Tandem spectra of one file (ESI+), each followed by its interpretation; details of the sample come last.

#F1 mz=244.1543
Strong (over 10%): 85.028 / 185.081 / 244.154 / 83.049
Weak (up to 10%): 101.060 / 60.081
[M]+ of CAR 5:1, C12H22NO4; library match, given at the level the spectrum supports. The chain is known only by its carbons and double bonds. Belongs to acylcarnitine. Elutes at 68 s.
Peaks: m/z 60.081 C3H10N+; m/z 83.049 C5H7O+; m/z 85.028 C4H5O2+; m/z 101.060 C5H9O2+; m/z 185.081 C9H13O4+; m/z 244.154 precursor

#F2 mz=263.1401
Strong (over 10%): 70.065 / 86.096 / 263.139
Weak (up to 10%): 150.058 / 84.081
Ion formula C14H19N2O3+; adduct and structure open. May be an in-source fragment. Elutes at 68 s.
Peaks: m/z 70.065 C4H8N+; m/z 84.081 C5H10N+; m/z 86.096 C5H12N+; m/z 263.139 precursor

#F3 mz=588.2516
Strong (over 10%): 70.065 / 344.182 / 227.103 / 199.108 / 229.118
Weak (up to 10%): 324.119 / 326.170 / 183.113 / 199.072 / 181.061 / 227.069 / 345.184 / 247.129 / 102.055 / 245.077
Ion C24H38N5O12+, likely [M+H]+ of C24H37N5O12; structure open. Likely class: Polypeptides. Elutes at 69 s.
Peaks: m/z 70.065 C4H8N+; m/z 102.055 C4H8NO2+; m/z 181.061 C8H9N2O3+; m/z 183.113 C9H15N2O2+; m/z 199.072 C8H11N2O4+; m/z 199.108 C9H15N2O3+; m/z 227.069 C14H11O3+; m/z 227.103 C10H15N2O4+; m/z 229.118 C10H17N2O4+; m/z 245.077 C9H13N2O6+; m/z 247.129 C10H19N2O5+; m/z 324.119 C14H18N3O6+; m/z 326.170 C15H24N3O5+; m/z 344.182 C15H26N3O6+
Chance of each structure for C24H37N5O12 [M+H]+: 0.17 CC(C)C(NC(=O)C(CCC(=O)O)NC(=O)C1CCCN1C(=O)C(CC(=O)O)NC(=O)C(N)CCC(=O)O)C(=O)O (in silico); 0.83 not listed

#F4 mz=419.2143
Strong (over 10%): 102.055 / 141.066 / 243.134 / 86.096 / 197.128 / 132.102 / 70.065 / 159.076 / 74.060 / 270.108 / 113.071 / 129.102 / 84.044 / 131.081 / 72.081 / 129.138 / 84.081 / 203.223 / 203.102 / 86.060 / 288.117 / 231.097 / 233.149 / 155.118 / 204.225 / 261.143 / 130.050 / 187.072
Ion C17H31N4O8+, likely [M+H]+ of C17H30N4O8; structure open. Elutes at 70 s.
Peaks: m/z 70.065 C4H8N+; m/z 72.081 C4H10N+; m/z 74.060 C3H8NO+; m/z 84.044 C4H6NO+; m/z 84.081 C5H10N+; m/z 86.060 C4H8NO+; m/z 86.096 C5H12N+; m/z 102.055 C4H8NO2+; m/z 113.071 C5H9N2O+; m/z 129.102 C6H13N2O+; m/z 129.138 C7H17N2+; m/z 130.050 C5H8NO3+; m/z 131.081 C5H11N2O2+; m/z 132.102 C6H14NO2+; m/z 141.066 C6H9N2O2+; m/z 155.118 C8H15N2O+; m/z 159.076 C6H11N2O3+; m/z 187.072 C7H11N2O4+; m/z 197.128 C10H17N2O2+; m/z 203.102 C8H15N2O4+; m/z 203.223 C10H27N4+; m/z 231.097 C9H15N2O5+; m/z 233.149 C10H21N2O4+; m/z 243.134 C11H19N2O4+; m/z 270.108 C11H16N3O5+

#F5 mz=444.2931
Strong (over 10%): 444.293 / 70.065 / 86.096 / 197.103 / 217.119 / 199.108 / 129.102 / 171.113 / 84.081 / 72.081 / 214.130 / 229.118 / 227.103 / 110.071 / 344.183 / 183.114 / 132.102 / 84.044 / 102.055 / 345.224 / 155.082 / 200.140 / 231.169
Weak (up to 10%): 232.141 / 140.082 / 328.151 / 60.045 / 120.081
Ion C19H38N7O5+, likely [M+H]+ of C19H37N7O5; structure open. Elutes at 71 s.
Peaks: m/z 60.045 C2H6NO+; m/z 70.065 C4H8N+; m/z 72.081 C4H10N+; m/z 84.044 C4H6NO+; m/z 84.081 C5H10N+; m/z 86.096 C5H12N+; m/z 102.055 C4H8NO2+; m/z 110.071 C5H8N3+; m/z 120.081 C8H10N+; m/z 129.102 C6H13N2O+; m/z 132.102 C6H14NO2+; m/z 140.082 C6H10N3O+; m/z 155.082 C7H11N2O2+; m/z 171.113 C8H15N2O2+; m/z 183.114 C9H15N2O2+; m/z 197.103 C8H13N4O2+; m/z 199.108 C9H15N2O3+; m/z 200.140 C9H18N3O2+; m/z 214.130 C8H16N5O2+; m/z 227.103 C10H15N2O4+; m/z 229.118 C10H17N2O4+; m/z 232.141 C8H18N5O3+; m/z 345.224 C14H29N6O4+; m/z 444.293 precursor

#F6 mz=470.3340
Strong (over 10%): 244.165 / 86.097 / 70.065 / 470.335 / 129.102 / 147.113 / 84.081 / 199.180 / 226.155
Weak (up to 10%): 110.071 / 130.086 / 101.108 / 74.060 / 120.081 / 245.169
Ion formula C23H44N5O5+; adduct and structure open. Likely class: Polypeptides. Elutes at 72 s.
Peaks: m/z 70.065 C4H8N+; m/z 74.060 C3H8NO+; m/z 84.081 C5H10N+; m/z 86.097 C5H12N+; m/z 101.108 C5H13N2+; m/z 110.071 C5H8N3+; m/z 120.081 C8H10N+; m/z 129.102 C6H13N2O+; m/z 130.086 C6H12NO2+; m/z 147.113 C6H15N2O2+; m/z 199.180 C11H23N2O+; m/z 226.155 C11H20N3O2+; m/z 244.165 C11H22N3O3+; m/z 470.335 precursor

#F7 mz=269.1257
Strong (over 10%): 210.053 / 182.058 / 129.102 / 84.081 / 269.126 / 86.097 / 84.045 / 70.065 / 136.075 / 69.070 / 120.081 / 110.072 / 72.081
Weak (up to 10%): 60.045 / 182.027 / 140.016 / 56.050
Ion formula C14H18N2NaO2+; adduct and structure open. This ion alone may not settle the call. Elutes at 72 s.
Peaks: m/z 56.050 C3H6N+; m/z 60.045 C2H6NO+; m/z 69.070 C5H9+; m/z 70.065 C4H8N+; m/z 72.081 C4H10N+; m/z 84.045 C4H6NO+; m/z 84.081 C5H10N+; m/z 86.097 C5H12N+; m/z 120.081 C8H10N+; m/z 129.102 C6H13N2O+; m/z 136.075 C8H10NO+; m/z 182.058 C10H9NNaO+; m/z 210.053 C11H9NNaO2+; m/z 269.126 precursor

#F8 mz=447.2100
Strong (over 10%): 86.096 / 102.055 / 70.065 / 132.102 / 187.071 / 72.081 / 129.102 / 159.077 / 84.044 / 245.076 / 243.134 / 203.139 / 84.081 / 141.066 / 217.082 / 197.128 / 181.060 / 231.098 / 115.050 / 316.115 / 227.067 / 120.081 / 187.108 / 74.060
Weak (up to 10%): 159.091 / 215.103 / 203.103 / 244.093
Ion C18H31N4O9+, likely [M+H]+ of C18H30N4O9; structure open. Likely class: Polypeptides. Elutes at 73 s.
Peaks: m/z 70.065 C4H8N+; m/z 72.081 C4H10N+; m/z 74.060 C3H8NO+; m/z 84.044 C4H6NO+; m/z 84.081 C5H10N+; m/z 86.096 C5H12N+; m/z 102.055 C4H8NO2+; m/z 115.050 C4H7N2O2+; m/z 120.081 C8H10N+; m/z 129.102 C6H13N2O+; m/z 132.102 C6H14NO2+; m/z 141.066 C6H9N2O2+; m/z 159.077 C6H11N2O3+; m/z 181.060 C8H9N2O3+; m/z 187.071 C7H11N2O4+; m/z 187.108 C8H15N2O3+; m/z 197.128 C10H17N2O2+; m/z 203.103 C8H15N2O4+; m/z 203.139 C9H19N2O3+; m/z 215.103 C9H15N2O4+; m/z 217.082 C8H13N2O5+; m/z 227.067 C9H11N2O5+; m/z 231.098 C9H15N2O5+; m/z 243.134 C11H19N2O4+; m/z 244.093 C9H14N3O5+; m/z 245.076 C9H13N2O6+; m/z 316.115 C12H18N3O7+

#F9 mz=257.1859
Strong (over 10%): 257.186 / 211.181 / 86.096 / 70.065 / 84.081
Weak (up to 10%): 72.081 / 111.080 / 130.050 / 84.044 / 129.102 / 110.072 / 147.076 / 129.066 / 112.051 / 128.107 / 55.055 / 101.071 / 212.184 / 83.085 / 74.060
Ion C13H25N2O3+, likely [M+H]+ of C13H24N2O3; structure open. Elutes at 74 s.
Peaks: m/z 55.055 C4H7+; m/z 70.065 C4H8N+; m/z 72.081 C4H10N+; m/z 74.060 C3H8NO+; m/z 83.085 C6H11+; m/z 84.044 C4H6NO+; m/z 84.081 C5H10N+; m/z 86.096 C5H12N+; m/z 101.071 C4H9N2O+; m/z 111.080 C7H11O+; m/z 128.107 C7H14NO+; m/z 129.066 C5H9N2O2+; m/z 129.102 C6H13N2O+; m/z 130.050 C5H8NO3+; m/z 147.076 C5H11N2O3+; m/z 211.181 C12H23N2O+; m/z 257.186 precursor
Chance of each structure for C13H24N2O3 [M+H]+: 0.19 CCCCC=CC(=O)NC(CCCCN)C(=O)O (in silico); 0.04 2-amino-6-(cyclohexanecarbonylamino)hexanoic acid, NC(CCCCNC(=O)C1CCCCC1)C(=O)O; 0.77 not listed

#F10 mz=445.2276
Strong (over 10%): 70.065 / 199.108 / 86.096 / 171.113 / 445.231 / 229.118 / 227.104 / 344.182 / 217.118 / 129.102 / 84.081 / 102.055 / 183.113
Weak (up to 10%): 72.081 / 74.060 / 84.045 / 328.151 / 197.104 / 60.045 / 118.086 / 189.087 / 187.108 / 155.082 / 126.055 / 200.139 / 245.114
Ion C19H33N4O8+, likely [M+H]+ of C19H32N4O8; structure open. Likely class: Polypeptides. Elutes at 74 s.
Peaks: m/z 60.045 C2H6NO+; m/z 70.065 C4H8N+; m/z 72.081 C4H10N+; m/z 74.060 C3H8NO+; m/z 84.045 C4H6NO+; m/z 84.081 C5H10N+; m/z 86.096 C5H12N+; m/z 102.055 C4H8NO2+; m/z 118.086 C5H12NO2+; m/z 126.055 C6H8NO2+; m/z 129.102 C6H13N2O+; m/z 155.082 C7H11N2O2+; m/z 171.113 C8H15N2O2+; m/z 183.113 C9H15N2O2+; m/z 187.108 C8H15N2O3+; m/z 189.087 C7H13N2O4+; m/z 197.104 C8H13N4O2+; m/z 199.108 C9H15N2O3+; m/z 200.139 C9H18N3O2+; m/z 217.118 C9H17N2O4+; m/z 227.104 C10H15N2O4+; m/z 229.118 C10H17N2O4+; m/z 245.114 C10H17N2O5+; m/z 328.151 C14H22N3O6+; m/z 344.182 C15H26N3O6+; m/z 445.231 precursor
Chance of each structure for C19H32N4O8 [M+H]+: 0.17 CC(C)C(NC(=O)C(CCC(=O)O)NC(=O)C1CCCN1C(=O)C(N)C(C)O)C(=O)O (in silico); 0.83 not listed

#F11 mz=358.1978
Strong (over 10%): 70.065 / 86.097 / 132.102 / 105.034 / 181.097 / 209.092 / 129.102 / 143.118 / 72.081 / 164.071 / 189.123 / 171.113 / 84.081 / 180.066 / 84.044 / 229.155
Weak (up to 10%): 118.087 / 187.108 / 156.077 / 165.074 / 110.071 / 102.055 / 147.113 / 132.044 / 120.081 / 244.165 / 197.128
Ion C16H28N3O6+, likely [M+H]+ of C16H27N3O6; structure open. Elutes at 77 s.
Peaks: m/z 70.065 C4H8N+; m/z 72.081 C4H10N+; m/z 84.044 C4H6NO+; m/z 84.081 C5H10N+; m/z 86.097 C5H12N+; m/z 102.055 C4H8NO2+; m/z 105.034 C7H5O+; m/z 110.071 C5H8N3+; m/z 118.087 C5H12NO2+; m/z 120.081 C8H10N+; m/z 129.102 C6H13N2O+; m/z 132.044 C8H6NO+; m/z 132.102 C6H14NO2+; m/z 143.118 C7H15N2O+; m/z 147.113 C6H15N2O2+; m/z 156.077 C6H10N3O2+; m/z 164.071 C9H10NO2+; m/z 171.113 C8H15N2O2+; m/z 180.066 C9H10NO3+; m/z 181.097 C9H13N2O2+; m/z 187.108 C8H15N2O3+; m/z 189.123 C8H17N2O3+; m/z 197.128 C10H17N2O2+; m/z 209.092 C10H13N2O3+; m/z 229.155 C11H21N2O3+; m/z 244.165 C11H22N3O3+
Chance of each structure for C16H27N3O6 [M+H]+: 0.14 Glu-Pro-Ile, CCC(C)C(NC(=O)C1CCCN1C(=O)C(N)CCC(=O)O)C(=O)O; 0.08 Glu-Pro-Leu, CC(C)CC(NC(=O)C1CCCN1C(=O)C(N)CCC(=O)O)C(=O)O; 0.06 Glu-Ile-Pro, CCC(C)C(NC(=O)C(N)CCC(=O)O)C(=O)N1CCCC1C(=O)O; 0.72 not listed

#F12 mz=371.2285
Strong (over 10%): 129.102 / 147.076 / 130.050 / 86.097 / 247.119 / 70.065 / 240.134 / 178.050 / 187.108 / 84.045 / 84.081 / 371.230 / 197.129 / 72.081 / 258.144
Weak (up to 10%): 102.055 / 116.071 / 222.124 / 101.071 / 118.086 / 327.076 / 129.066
Ion formula C17H31N4O5+; adduct and structure open. Elutes at 77 s.
Peaks: m/z 70.065 C4H8N+; m/z 72.081 C4H10N+; m/z 84.045 C4H6NO+; m/z 84.081 C5H10N+; m/z 86.097 C5H12N+; m/z 101.071 C4H9N2O+; m/z 102.055 C4H8NO2+; m/z 116.071 C5H10NO2+; m/z 118.086 C5H12NO2+; m/z 129.066 C5H9N2O2+; m/z 129.102 C6H13N2O+; m/z 130.050 C5H8NO3+; m/z 147.076 C5H11N2O3+; m/z 178.050 C9H8NO3+; m/z 187.108 C8H15N2O3+; m/z 197.129 C10H17N2O2+; m/z 222.124 C11H16N3O2+; m/z 240.134 C11H18N3O3+; m/z 258.144 C11H20N3O4+; m/z 371.230 precursor

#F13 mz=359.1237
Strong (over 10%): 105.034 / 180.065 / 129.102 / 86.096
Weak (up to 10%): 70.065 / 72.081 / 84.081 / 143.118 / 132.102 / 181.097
Ion formula C18H19N2O6+; adduct and structure open. Likely class: Benzene and substituted derivatives. Elutes at 81 s.
Peaks: m/z 70.065 C4H8N+; m/z 72.081 C4H10N+; m/z 84.081 C5H10N+; m/z 86.096 C5H12N+; m/z 105.034 C7H5O+; m/z 129.102 C6H13N2O+; m/z 180.065 C9H10NO3+; m/z 181.097 C9H13N2O2+
Chance of each structure for C9H9NO3 [2M+H]+: 0.30 Hippuric acid, O=C(O)CNC(=O)c1ccccc1; 0.70 not listed

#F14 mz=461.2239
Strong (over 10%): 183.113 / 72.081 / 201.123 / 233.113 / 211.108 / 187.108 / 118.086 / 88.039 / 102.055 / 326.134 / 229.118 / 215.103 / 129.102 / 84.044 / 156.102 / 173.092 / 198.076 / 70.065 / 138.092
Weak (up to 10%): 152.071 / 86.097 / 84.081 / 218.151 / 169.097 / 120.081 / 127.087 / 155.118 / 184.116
Ion C19H33N4O9+, likely [M+H]+ of C19H32N4O9; structure open. Likely class: Polypeptides. Elutes at 82 s.
Peaks: m/z 70.065 C4H8N+; m/z 72.081 C4H10N+; m/z 84.044 C4H6NO+; m/z 84.081 C5H10N+; m/z 86.097 C5H12N+; m/z 88.039 C3H6NO2+; m/z 102.055 C4H8NO2+; m/z 118.086 C5H12NO2+; m/z 120.081 C8H10N+; m/z 127.087 C6H11N2O+; m/z 129.102 C6H13N2O+; m/z 138.092 C8H12NO+; m/z 152.071 C8H10NO2+; m/z 155.118 C8H15N2O+; m/z 156.102 C8H14NO2+; m/z 169.097 C8H13N2O2+; m/z 173.092 C7H13N2O3+; m/z 183.113 C9H15N2O2+; m/z 187.108 C8H15N2O3+; m/z 198.076 C9H12NO4+; m/z 201.123 C9H17N2O3+; m/z 211.108 C10H15N2O3+; m/z 215.103 C9H15N2O4+; m/z 218.151 C9H20N3O3+; m/z 229.118 C10H17N2O4+; m/z 233.113 C9H17N2O5+; m/z 326.134 C14H20N3O6+
Chance of each structure for C19H32N4O9 [M+H]+: 0.17 CC(C)C(NC(=O)C(CC(=O)O)NC(=O)C(NC(=O)C(N)CCC(=O)O)C(C)C)C(=O)O (in silico); 0.83 not listed

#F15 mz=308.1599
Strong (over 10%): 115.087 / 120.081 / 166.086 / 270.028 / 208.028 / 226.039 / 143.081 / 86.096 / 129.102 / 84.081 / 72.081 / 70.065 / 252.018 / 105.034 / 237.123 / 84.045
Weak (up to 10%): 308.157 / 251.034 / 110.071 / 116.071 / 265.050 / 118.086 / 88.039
Ion C15H22N3O4+, likely [M+H]+ of C15H21N3O4; structure open. Elutes at 82 s.
Peaks: m/z 70.065 C4H8N+; m/z 72.081 C4H10N+; m/z 84.045 C4H6NO+; m/z 84.081 C5H10N+; m/z 86.096 C5H12N+; m/z 88.039 C3H6NO2+; m/z 105.034 C7H5O+; m/z 110.071 C5H8N3+; m/z 115.087 C5H11N2O+; m/z 116.071 C5H10NO2+; m/z 118.086 C5H12NO2+; m/z 120.081 C8H10N+; m/z 129.102 C6H13N2O+; m/z 143.081 C6H11N2O2+; m/z 166.086 C9H12NO2+; m/z 237.123 C12H17N2O3+; m/z 308.157 precursor

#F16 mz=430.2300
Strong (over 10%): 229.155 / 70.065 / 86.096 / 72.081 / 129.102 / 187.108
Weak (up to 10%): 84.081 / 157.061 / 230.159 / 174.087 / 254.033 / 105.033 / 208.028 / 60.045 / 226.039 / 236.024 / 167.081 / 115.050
Ion C18H32N5O7+, likely [M+H]+ of C18H31N5O7; structure open. Elutes at 83 s.
Peaks: m/z 60.045 C2H6NO+; m/z 70.065 C4H8N+; m/z 72.081 C4H10N+; m/z 84.081 C5H10N+; m/z 86.096 C5H12N+; m/z 105.033 C7H5O+; m/z 115.050 C4H7N2O2+; m/z 129.102 C6H13N2O+; m/z 157.061 C6H9N2O3+; m/z 167.081 C8H11N2O2+; m/z 174.087 C6H12N3O3+; m/z 187.108 C8H15N2O3+; m/z 229.155 C11H21N2O3+

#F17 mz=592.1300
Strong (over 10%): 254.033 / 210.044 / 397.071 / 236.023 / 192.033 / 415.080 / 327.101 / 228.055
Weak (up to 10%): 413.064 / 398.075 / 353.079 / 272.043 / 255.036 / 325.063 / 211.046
Unknown. Elutes at 83 s.

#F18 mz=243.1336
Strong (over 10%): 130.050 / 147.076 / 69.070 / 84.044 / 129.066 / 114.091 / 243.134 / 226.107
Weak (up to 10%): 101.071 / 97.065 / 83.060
Ion C11H19N2O4+, likely [M+H]+ of C11H18N2O4; structure open. Likely class: Carboxylic acids and derivatives. Elutes at 85 s.
Peaks: m/z 69.070 C5H9+; m/z 83.060 C4H7N2+; m/z 84.044 C4H6NO+; m/z 97.065 C6H9O+; m/z 101.071 C4H9N2O+; m/z 114.091 C6H12NO+; m/z 129.066 C5H9N2O2+; m/z 130.050 C5H8NO3+; m/z 147.076 C5H11N2O3+; m/z 226.107 C11H16NO4+; m/z 243.134 precursor

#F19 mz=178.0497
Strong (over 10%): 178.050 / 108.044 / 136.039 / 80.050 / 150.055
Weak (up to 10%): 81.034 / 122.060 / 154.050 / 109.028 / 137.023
Ion formula C9H8NO3+; adduct and structure open. Likely class: Benzene and substituted derivatives. Elutes at 86 s.
Peaks: m/z 80.050 C5H6N+; m/z 81.034 C5H5O+; m/z 108.044 C6H6NO+; m/z 109.028 C6H5O2+; m/z 122.060 C7H8NO+; m/z 136.039 C7H6NO2+; m/z 137.023 C7H5O3+; m/z 150.055 C8H8NO2+; m/z 178.050 precursor

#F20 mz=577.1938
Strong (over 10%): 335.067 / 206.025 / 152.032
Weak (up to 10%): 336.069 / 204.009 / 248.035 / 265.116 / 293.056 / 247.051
Not annotated. Elutes at 87 s.

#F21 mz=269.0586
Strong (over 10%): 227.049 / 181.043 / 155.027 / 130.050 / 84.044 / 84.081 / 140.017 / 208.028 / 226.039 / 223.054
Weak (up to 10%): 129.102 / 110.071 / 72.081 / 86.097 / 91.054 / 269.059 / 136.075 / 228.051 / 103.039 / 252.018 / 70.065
Ion C11H13N2O4S+, likely [M+H]+ of C11H12N2O4S; structure open. Likely class: Carboxylic acids and derivatives. Elutes at 88 s.
Peaks: m/z 70.065 C4H8N+; m/z 84.044 C4H6NO+; m/z 84.081 C5H10N+; m/z 91.054 C7H7+; m/z 103.039 C4H7O3+; m/z 130.050 C5H8NO3+; m/z 136.075 C8H10NO+; m/z 140.017 C6H6NOS+; m/z 155.027 C6H7N2OS+; m/z 181.043 C8H9N2OS+; m/z 223.054 C10H11N2O2S+; m/z 227.049 C9H11N2O3S+; m/z 269.059 precursor

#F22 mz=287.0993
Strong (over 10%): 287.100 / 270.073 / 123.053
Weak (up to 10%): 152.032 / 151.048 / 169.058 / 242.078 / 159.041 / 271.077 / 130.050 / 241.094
C13H16N2O4, seen as [M+Na]+. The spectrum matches Phenylacetylglutamine, O=C(O)C(CCC(=N)O)N=C(O)Cc1ccccc1 (MSI level 2). Class: Carboxylic acids and derivatives. Elutes at 88 s.
Peaks: m/z 123.053 C4H8N2NaO+; m/z 151.048 C5H8N2NaO2+; m/z 152.032 C5H7NNaO3+; m/z 169.058 C5H10N2NaO3+; m/z 270.073 C13H13NNaO4+; m/z 287.100 precursor

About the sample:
Species: Homo sapiens
Mass spectrometer: Q Exactive
Preparation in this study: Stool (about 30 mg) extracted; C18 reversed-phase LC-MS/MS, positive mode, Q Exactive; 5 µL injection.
Sample metadata: method: C18 reversed-phase, positive mode, Q Exactive; material: feces; clinical group: inflammatory bowel disease
Title: SEED - Hyperbaric
